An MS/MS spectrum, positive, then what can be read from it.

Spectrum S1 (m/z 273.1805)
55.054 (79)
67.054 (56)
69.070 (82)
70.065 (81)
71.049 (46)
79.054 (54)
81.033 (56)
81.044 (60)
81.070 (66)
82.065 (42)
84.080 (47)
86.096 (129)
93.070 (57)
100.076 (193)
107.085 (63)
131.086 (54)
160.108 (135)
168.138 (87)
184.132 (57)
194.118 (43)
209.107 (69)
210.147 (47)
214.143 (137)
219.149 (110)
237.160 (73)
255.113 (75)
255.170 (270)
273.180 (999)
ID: Best ion formula, uncertain: C13H25N2O4+. Retention 222 s.
Peaks:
273.180 C13H25N2O4+ precursor
255.170 C13H23N2O3+ (H2O lost)
237.160 C13H21N2O2+ (2 H2O lost)
219.149 C13H19N2O+ (3 H2O lost)
214.143 C11H20NO3+ (C2H5NO lost)
194.118 C11H16NO2+ (C2H9NO2 lost)
184.132 C10H18NO2+ (C3H7NO2 lost)
168.138 C10H18NO+
131.086 C10H11+
107.085 C8H11+
100.076 C5H10NO+
93.070 C7H9+
86.096 C5H12N+
84.080 C5H10N+
82.065 C5H8N+
81.070 C6H9+
81.044 C4H5N2+
81.033 C5H5O+
79.054 C6H7+
71.049 C4H7O+
70.065 C4H8N+
69.070 C5H9+
67.054 C5H7+
55.054 C4H7+

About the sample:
Organism or sample type: Mus musculus
Acquired on: Q Exactive
Study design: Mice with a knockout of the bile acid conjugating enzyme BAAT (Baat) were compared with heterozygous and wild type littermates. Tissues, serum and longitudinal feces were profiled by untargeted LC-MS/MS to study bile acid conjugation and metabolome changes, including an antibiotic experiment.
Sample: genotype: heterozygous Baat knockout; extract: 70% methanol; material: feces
Title: BAAT knockout mouse metabolome
Tags: Mouse, bile acid, BAAT
